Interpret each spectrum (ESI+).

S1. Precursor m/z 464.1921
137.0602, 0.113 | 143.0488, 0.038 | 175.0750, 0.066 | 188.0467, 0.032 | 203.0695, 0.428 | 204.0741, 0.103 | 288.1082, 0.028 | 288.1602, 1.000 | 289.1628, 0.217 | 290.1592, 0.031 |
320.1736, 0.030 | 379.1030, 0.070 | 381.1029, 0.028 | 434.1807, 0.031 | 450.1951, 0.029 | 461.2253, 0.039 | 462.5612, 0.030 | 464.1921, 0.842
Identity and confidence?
C23H30NO9+; most likely C23H29NO9 as [M+H]+. No structure assigned. Retention 218 s.
Candidates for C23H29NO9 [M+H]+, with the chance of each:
- COc1cc(C=CC=CC(=O)N2CCCCC2)ccc1OC1OC(C(=O)O)C(O)C(O)C1O (in silico) 0.20
- none of these 0.80
Peak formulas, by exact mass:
- m/z 137.0602 C8H9O2+
- m/z 175.0750 C11H11O2+
- m/z 288.1602 C17H22NO3+
- m/z 379.1030 C18H19O9+
- m/z 464.1921 precursor

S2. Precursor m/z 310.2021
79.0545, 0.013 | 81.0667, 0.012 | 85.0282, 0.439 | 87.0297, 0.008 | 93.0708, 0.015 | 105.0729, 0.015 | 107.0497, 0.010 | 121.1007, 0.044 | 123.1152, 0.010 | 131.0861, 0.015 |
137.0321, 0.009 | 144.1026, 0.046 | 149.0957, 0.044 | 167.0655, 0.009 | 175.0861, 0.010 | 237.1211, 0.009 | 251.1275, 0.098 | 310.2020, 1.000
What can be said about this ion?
Fragments are those of a acylcarnitine. Mass fits CAR 10:3, C17H27NO4, as [M+H]+. The chain is known only by its carbons and double bonds. Retention 223 s.
Peak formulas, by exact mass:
- m/z 85.0282 C4H5O2+
- m/z 121.1007 C9H13+
- m/z 144.1026 C7H14NO2+
- m/z 149.0957 C10H13O+
- m/z 251.1275 C14H19O4+
- m/z 310.2020 precursor

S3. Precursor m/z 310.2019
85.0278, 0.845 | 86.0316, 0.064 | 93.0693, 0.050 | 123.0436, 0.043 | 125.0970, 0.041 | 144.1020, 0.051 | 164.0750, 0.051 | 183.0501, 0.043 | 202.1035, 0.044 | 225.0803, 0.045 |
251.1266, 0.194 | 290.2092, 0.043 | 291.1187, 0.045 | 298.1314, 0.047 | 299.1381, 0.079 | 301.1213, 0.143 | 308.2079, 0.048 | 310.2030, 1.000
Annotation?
Lipid: CAR 10:3 (C17H27NO4, [M+H]+). Double-bond position and branching are not determined. Retention 227 s.
Peak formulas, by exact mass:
- m/z 85.0278 C4H5O2+
- m/z 93.0693 C7H9+
- m/z 123.0436 C7H7O2+
- m/z 125.0970 C8H13O+
- m/z 144.1020 C7H14NO2+
- m/z 310.2030 precursor

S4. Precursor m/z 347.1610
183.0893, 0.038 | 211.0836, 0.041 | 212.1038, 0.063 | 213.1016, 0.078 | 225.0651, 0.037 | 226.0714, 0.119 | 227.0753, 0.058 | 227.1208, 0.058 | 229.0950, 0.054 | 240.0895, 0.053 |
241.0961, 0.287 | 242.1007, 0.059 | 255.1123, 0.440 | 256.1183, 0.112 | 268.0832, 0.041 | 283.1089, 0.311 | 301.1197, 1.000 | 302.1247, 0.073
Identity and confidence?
C18H23N2O5+; most likely C18H22N2O5 as [M+H]+. No structure assigned. Retention 228 s.
Peak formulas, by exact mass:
- m/z 213.1016 C13H13N2O+
- m/z 226.0714 C10H12NO5+
- m/z 255.1123 C15H15N2O2+
- m/z 283.1089 C16H15N2O3+
- m/z 301.1197 C16H17N2O4+

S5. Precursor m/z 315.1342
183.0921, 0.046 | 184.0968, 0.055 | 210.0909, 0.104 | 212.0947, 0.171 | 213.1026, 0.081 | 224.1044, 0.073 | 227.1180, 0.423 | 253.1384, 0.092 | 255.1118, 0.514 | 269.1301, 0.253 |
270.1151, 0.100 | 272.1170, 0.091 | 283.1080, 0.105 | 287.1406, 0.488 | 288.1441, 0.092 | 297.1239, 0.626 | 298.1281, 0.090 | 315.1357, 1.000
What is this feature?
C17H19N2O4+; most likely C17H18N2O4 as [M+H]+. No structure assigned. Retention 253 s.
Candidates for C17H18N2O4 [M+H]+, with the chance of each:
- C=CC1=C(C)C(=O)NC1=Cc1[nH]c(C=O)c(CCC(=O)O)c1C 0.18
- C=CC1=C(C)C(=Cc2[nH]c(C=O)c(CCC(=O)O)c2C)NC1=O 0.09
- none of these 0.73
Peak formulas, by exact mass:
- m/z 183.0921 C12H11N2+
- m/z 184.0968 C9H14NO3+
- m/z 210.0909 C14H12NO+
- m/z 212.0947 C13H12N2O+•
- m/z 213.1026 C13H13N2O+
- m/z 224.1044 C12H16O4+•
- m/z 227.1180 C14H15N2O+
- m/z 272.1170 C15H16N2O3+•
- m/z 283.1080 C16H15N2O3+
- m/z 287.1406 C16H19N2O3+
- m/z 297.1239 C17H17N2O3+
- m/z 315.1357 precursor

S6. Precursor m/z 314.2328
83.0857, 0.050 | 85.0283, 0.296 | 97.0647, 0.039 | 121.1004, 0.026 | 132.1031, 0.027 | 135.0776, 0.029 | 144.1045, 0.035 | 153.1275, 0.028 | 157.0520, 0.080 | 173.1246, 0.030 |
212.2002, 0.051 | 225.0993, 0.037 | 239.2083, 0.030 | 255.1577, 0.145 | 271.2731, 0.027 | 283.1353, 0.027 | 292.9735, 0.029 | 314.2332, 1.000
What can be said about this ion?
The ion is C17H32NO4+. Retention 258 s.
Peak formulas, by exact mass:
- m/z 83.0857 C6H11+
- m/z 85.0283 C4H5O2+
- m/z 97.0647 C6H9O+
- m/z 121.1004 C9H13+
- m/z 153.1275 C10H17O+
- m/z 212.2002 C13H26NO+
- m/z 314.2332 precursor

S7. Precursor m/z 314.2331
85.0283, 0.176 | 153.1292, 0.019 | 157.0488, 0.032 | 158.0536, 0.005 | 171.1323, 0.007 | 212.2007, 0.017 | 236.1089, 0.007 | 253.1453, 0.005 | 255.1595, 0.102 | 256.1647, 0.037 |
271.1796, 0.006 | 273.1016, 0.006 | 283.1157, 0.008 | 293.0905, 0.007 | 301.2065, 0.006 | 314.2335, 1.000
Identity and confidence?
The ion is C17H32NO4+. Retention 260 s.
Peak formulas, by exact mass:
- m/z 85.0283 C4H5O2+
- m/z 157.0488 C7H9O4+
- m/z 212.2007 C13H26NO+
- m/z 255.1595 C14H23O4+
- m/z 314.2335 precursor

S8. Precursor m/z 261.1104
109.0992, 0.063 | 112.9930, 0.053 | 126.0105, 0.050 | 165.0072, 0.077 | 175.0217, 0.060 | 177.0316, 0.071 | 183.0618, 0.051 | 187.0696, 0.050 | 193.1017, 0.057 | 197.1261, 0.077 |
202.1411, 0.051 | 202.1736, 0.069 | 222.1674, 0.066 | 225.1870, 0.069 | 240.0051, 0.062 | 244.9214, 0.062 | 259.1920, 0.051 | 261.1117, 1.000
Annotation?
No annotation. Retention 261 s.

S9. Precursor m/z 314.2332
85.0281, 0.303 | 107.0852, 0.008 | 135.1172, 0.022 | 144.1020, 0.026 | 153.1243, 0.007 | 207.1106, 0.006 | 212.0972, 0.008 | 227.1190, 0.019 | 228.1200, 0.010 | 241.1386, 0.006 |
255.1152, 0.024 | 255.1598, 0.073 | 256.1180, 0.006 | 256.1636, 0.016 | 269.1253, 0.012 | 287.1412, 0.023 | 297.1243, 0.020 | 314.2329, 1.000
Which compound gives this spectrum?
Lipid: CAR 10:1 (C17H31NO4, [M+H]+). Retention 264 s.
Peak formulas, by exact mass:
- m/z 85.0281 C4H5O2+
- m/z 135.1172 C10H15+
- m/z 144.1020 C7H14NO2+
- m/z 255.1598 C14H23O4+
- m/z 314.2329 precursor

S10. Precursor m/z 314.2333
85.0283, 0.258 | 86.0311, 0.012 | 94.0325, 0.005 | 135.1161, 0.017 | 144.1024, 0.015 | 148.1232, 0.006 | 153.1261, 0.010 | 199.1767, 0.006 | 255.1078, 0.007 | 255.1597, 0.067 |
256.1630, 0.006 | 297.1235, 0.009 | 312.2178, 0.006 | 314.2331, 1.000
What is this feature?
Lipid: CAR 10:1 (C17H31NO4, [M+H]+). Retention 265 s.
Peak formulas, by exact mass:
- m/z 85.0283 C4H5O2+
- m/z 135.1161 C10H15+
- m/z 144.1024 C7H14NO2+
- m/z 255.1597 C14H23O4+
- m/z 314.2331 precursor

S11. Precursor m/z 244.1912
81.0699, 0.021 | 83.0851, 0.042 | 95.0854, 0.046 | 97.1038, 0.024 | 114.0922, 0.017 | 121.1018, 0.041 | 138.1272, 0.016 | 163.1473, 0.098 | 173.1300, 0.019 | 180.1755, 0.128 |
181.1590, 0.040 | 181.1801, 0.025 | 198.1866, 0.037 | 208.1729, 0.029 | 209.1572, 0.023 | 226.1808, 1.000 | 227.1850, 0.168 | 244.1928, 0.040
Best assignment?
C13H26NO3+; most likely C13H25NO3 as [M+H]+. No structure assigned. Retention 265 s.
Candidates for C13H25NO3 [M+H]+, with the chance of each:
- 13-amino-13-oxotridecanoic acid, NC(=O)CCCCCCCCCCCC(=O)O (in silico) 0.21
- none of these 0.79
Peak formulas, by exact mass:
- m/z 83.0851 C6H11+
- m/z 95.0854 C7H11+
- m/z 121.1018 C9H13+
- m/z 163.1473 C12H19+
- m/z 180.1755 C12H22N+
- m/z 181.1590 C12H21O+
- m/z 226.1808 C13H24NO2+
- m/z 244.1928 precursor

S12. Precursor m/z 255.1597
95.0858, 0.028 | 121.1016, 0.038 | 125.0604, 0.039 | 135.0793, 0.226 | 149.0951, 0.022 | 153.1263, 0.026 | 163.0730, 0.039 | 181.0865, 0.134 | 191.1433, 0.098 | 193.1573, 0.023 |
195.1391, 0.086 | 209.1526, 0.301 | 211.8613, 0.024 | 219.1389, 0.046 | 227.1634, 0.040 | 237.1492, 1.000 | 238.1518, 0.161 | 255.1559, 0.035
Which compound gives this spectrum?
C14H23O4+; most likely C14H22O4 as [M+H]+. No structure assigned. Retention 289 s.
Peak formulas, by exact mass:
- m/z 181.0865 C10H13O3+
- m/z 191.1433 C13H19O+
- m/z 195.1391 C12H19O2+
- m/z 219.1389 C14H19O2+
- m/z 237.1492 C14H21O3+

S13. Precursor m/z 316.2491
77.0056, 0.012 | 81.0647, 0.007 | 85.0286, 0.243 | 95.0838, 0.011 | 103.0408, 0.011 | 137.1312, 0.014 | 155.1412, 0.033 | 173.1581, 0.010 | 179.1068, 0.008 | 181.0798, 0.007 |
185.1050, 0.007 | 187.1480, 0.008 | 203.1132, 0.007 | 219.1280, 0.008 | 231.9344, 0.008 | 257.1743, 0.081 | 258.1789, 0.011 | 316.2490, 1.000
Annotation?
acylcarnitine; CAR 10:0; C17H33NO4; [M+H]+. Retention 290 s.
Peak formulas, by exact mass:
- m/z 85.0286 C4H5O2+
- m/z 257.1743 C14H25O4+
- m/z 316.2490 precursor

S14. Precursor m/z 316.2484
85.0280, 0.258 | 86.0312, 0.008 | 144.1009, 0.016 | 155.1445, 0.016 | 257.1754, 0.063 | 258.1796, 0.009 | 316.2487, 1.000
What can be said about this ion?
Lipid: CAR 10:0 (C17H33NO4, [M+H]+). The spectrum gives chain length, not branching or attachment site. Retention 291 s.
Peak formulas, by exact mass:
- m/z 85.0280 C4H5O2+
- m/z 257.1754 C14H25O4+
- m/z 316.2487 precursor

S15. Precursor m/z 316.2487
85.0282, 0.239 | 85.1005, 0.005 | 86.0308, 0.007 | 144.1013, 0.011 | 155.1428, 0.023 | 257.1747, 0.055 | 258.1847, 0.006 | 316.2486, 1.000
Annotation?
acylcarnitine; CAR 10:0; C17H33NO4; [M+H]+. Retention 293 s.
Peak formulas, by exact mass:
- m/z 85.0282 C4H5O2+
- m/z 144.1013 C7H14NO2+
- m/z 155.1428 C10H19O+
- m/z 257.1747 C14H25O4+
- m/z 316.2486 precursor

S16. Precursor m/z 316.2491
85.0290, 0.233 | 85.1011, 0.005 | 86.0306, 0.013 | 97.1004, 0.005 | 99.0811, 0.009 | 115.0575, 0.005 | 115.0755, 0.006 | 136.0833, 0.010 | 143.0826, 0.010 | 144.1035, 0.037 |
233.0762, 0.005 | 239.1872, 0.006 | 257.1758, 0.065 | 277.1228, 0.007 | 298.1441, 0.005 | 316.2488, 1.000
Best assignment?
Level 3: CAR 10:0 | C17H33NO4 | [M+H]+. Branching and the place of the chain on the backbone are not determined. Retention 294 s.
Peak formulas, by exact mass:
- m/z 85.0290 C4H5O2+
- m/z 257.1758 C14H25O4+
- m/z 316.2488 precursor

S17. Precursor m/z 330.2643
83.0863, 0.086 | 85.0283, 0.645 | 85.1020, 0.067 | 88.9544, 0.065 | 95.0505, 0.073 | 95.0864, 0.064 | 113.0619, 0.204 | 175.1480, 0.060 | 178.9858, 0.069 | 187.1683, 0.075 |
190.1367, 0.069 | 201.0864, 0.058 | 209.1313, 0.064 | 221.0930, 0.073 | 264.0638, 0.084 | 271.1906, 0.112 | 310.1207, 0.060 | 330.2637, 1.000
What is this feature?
The ion is C18H36NO4+. Retention 310 s.
Peak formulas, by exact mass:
- m/z 83.0863 C6H11+
- m/z 85.0283 C4H5O2+
- m/z 85.1020 C6H13+
- m/z 95.0864 C7H11+
- m/z 175.1480 C13H19+
- m/z 271.1906 C15H27O4+
- m/z 330.2637 precursor

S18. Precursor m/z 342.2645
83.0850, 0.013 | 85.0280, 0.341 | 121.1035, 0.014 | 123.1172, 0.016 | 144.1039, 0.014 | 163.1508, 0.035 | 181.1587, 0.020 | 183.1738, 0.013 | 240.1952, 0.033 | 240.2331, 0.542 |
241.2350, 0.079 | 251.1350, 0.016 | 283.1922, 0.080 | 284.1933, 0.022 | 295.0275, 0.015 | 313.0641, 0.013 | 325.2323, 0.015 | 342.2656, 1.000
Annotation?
The ion is C19H36NO4+. Retention 320 s.
Peak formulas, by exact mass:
- m/z 85.0280 C4H5O2+
- m/z 240.1952 C14H26NO2+
- m/z 240.2331 C15H30NO+
- m/z 342.2656 precursor

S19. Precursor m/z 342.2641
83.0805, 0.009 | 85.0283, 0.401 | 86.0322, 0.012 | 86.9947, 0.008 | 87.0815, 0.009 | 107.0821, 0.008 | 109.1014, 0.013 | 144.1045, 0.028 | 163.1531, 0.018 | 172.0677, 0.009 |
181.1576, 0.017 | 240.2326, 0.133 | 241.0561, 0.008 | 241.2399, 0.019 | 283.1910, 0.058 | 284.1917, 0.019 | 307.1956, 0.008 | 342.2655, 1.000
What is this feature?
The ion is C19H36NO4+. Likely class: Fatty Acyls. Retention 321 s.
Peak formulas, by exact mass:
- m/z 85.0283 C4H5O2+
- m/z 240.2326 C15H30NO+
- m/z 283.1910 C16H27O4+
- m/z 342.2655 precursor

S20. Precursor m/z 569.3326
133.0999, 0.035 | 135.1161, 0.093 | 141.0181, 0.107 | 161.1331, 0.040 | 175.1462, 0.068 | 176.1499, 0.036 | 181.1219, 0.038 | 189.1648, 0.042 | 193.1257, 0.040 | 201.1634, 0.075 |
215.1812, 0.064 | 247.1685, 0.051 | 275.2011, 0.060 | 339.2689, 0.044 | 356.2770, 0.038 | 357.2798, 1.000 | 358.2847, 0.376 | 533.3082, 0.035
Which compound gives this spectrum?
CC(CCC(=O)O)C1CCC2C3C(O)CC4CC(OC5OC(C(=O)O)C(O)C(O)C5O)CCC4(C)C3CCC12C or a close isomer (C30H48O10, [M+H]+). Retention 326 s.
Peak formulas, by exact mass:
- m/z 135.1161 C10H15+
- m/z 141.0181 C6H5O4+
- m/z 189.1648 C14H21+
- m/z 201.1634 C15H21+
- m/z 247.1685 C16H23O2+
- m/z 275.2011 C18H27O2+
- m/z 339.2689 C24H35O+
- m/z 357.2798 C24H37O2+

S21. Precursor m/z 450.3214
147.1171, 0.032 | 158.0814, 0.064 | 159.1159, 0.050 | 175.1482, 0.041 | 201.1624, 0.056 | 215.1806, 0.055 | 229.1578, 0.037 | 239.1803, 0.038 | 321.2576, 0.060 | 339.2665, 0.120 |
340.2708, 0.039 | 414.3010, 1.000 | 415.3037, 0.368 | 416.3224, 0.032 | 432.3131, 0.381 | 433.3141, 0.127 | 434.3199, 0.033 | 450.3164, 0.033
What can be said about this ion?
[M+H]+ of Glycoursodeoxycholic acid (C26H43NO5); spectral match. CC(CCC(=O)NCC(=O)O)C1CCC2C3C(O)CC4CC(O)CCC4(C)C3CCC12C Isomers are not excluded. Retention 332 s.
Peak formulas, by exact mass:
- m/z 147.1171 C11H15+
- m/z 158.0814 C7H12NO3+
- m/z 175.1482 C13H19+
- m/z 215.1806 C16H23+
- m/z 239.1803 C18H23+
- m/z 321.2576 C24H33+
- m/z 414.3010 C26H40NO3+
- m/z 432.3131 C26H42NO4+

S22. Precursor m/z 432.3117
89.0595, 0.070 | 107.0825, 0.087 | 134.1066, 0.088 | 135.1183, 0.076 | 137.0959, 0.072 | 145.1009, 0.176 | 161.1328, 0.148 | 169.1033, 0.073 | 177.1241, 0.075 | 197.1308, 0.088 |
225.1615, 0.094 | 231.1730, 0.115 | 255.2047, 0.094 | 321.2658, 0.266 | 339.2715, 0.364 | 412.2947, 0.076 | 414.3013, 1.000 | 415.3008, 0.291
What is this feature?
The ion is C26H42NO4+. Retention 333 s.
Peak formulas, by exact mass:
- m/z 137.0959 C9H13O+
- m/z 145.1009 C11H13+
- m/z 161.1328 C12H17+
- m/z 321.2658 C20H35NO2+•
- m/z 414.3013 C26H40NO3+

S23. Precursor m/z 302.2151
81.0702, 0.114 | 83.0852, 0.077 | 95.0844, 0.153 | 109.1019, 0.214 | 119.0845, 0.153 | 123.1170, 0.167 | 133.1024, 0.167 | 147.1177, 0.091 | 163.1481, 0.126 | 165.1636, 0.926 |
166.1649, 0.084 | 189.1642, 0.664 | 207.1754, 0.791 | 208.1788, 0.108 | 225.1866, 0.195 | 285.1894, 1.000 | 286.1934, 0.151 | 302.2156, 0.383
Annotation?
The ion is C16H32NO2S+. Likely class: Fatty Acyls. Retention 336 s.
Peak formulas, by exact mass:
- m/z 81.0702 C6H9+
- m/z 83.0852 C6H11+
- m/z 109.1019 C8H13+
- m/z 123.1170 C9H15+
- m/z 147.1177 C11H15+
- m/z 163.1481 C12H19+
- m/z 165.1636 C12H21+
- m/z 189.1642 C14H21+
- m/z 207.1754 C14H23O+
- m/z 285.1894 C16H29O2S+
- m/z 302.2156 precursor

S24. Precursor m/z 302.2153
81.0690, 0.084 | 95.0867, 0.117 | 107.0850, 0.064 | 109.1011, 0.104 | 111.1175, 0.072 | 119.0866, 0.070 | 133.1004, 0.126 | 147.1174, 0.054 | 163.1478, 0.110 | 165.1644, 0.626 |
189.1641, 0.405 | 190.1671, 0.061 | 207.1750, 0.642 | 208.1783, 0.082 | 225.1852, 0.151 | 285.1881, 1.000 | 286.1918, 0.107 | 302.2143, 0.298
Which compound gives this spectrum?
The ion is C16H32NO2S+. Likely class: Fatty Acyls. Retention 337 s.
Peak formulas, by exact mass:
- m/z 81.0690 C6H9+
- m/z 107.0850 C8H11+
- m/z 109.1011 C8H13+
- m/z 111.1175 C8H15+
- m/z 119.0866 C9H11+
- m/z 133.1004 C10H13+
- m/z 147.1174 C11H15+
- m/z 163.1478 C12H19+
- m/z 165.1644 C12H21+
- m/z 189.1641 C14H21+
- m/z 207.1750 C14H23O+
- m/z 225.1852 C14H25O2+
- m/z 285.1881 C16H29O2S+
- m/z 302.2143 precursor

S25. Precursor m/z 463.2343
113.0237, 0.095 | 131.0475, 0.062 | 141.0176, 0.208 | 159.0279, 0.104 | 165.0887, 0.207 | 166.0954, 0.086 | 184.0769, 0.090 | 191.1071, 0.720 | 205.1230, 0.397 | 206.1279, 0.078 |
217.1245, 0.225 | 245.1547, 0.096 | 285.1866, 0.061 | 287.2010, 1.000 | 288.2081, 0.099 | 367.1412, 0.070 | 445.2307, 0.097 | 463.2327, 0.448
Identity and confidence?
The ion is C25H35O8+. Retention 344 s.
Peak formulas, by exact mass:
- m/z 113.0237 C5H5O3+
- m/z 141.0176 C6H5O4+
- m/z 191.1071 C12H15O2+
- m/z 205.1230 C13H17O2+
- m/z 245.1547 C16H21O2+
- m/z 287.2010 C19H27O2+

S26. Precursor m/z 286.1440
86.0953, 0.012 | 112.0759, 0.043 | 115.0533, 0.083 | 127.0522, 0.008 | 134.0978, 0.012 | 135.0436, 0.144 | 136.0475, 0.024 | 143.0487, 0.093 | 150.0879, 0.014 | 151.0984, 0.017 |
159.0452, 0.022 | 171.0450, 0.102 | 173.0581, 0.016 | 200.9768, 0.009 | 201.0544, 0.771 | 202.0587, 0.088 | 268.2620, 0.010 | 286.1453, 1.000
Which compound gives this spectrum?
Putatively Piperine (C17H19NO3, [M+H]+): O=C(C=CC=Cc1ccc2c(c1)OCO2)N1CCCCC1 Regioisomers cannot be ruled out by MS2. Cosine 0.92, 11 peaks. Retention 345 s.
Peak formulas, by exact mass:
- m/z 112.0759 C6H10NO+
- m/z 135.0436 C8H7O2+
- m/z 143.0487 C10H7O+
- m/z 171.0450 C11H7O2+
- m/z 201.0544 C12H9O3+
- m/z 286.1453 precursor

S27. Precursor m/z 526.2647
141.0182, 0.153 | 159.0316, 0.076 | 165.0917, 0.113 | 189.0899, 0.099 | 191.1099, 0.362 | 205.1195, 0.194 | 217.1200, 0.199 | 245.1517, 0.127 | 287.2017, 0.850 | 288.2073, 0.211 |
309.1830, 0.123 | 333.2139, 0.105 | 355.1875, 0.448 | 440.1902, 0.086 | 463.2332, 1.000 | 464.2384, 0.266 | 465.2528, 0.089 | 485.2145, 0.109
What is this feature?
C26H40NO10+; most likely C26H36O10 as [M+NH4]+. No structure assigned. Retention 347 s.
Peak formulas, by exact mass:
- m/z 141.0182 C6H5O4+
- m/z 165.0917 C10H13O2+
- m/z 287.2017 C19H27O2+
- m/z 440.1902 C21H30NO9+
- m/z 463.2332 C25H35O8+

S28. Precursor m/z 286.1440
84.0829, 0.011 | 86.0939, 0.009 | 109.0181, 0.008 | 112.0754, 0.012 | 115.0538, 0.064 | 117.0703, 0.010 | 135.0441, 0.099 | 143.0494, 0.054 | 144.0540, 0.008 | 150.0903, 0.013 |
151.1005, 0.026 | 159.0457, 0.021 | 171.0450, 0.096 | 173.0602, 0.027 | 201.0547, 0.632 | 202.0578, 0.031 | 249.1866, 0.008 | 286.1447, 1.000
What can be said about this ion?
Level 2: Piperine | C17H19NO3 | [M+H]+ | O=C(C=CC=Cc1ccc2c(c1)OCO2)N1CCCCC1. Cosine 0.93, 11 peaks. Retention 347 s.
Peak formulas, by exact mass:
- m/z 112.0754 C6H10NO+
- m/z 115.0538 C9H7+
- m/z 135.0441 C8H7O2+
- m/z 143.0494 C10H7O+
- m/z 171.0450 C11H7O2+
- m/z 173.0602 C11H9O2+
- m/z 201.0547 C12H9O3+
- m/z 286.1447 precursor

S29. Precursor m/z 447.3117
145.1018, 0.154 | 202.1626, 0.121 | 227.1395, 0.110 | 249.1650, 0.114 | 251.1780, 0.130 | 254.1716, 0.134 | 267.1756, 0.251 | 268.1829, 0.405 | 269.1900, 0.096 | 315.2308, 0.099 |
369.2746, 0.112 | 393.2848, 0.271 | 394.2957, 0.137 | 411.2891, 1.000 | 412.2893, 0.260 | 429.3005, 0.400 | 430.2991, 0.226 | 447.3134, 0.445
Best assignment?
The ion is C27H43O5+. Retention 357 s.
Candidates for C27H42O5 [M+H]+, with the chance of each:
- CC(CCC(=O)O)C1CCC2(C)C3C(=O)CC4C(C)(C)C(O)CCC4(C)C3C(=O)CC12C 0.19
- none of these 0.81
Peak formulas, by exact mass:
- m/z 145.1018 C11H13+
- m/z 268.1829 C19H24O+•
- m/z 269.1900 C19H25O+
- m/z 411.2891 C27H39O3+
- m/z 429.3005 C27H41O4+
- m/z 447.3134 precursor

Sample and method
Sample origin: Homo sapiens
MS platform: maXis 4G
Preparation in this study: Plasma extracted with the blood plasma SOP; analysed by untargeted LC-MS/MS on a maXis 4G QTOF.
Clinical group: healthy
Material: blood plasma
Data set: Nobel twin study blood plasma
Repository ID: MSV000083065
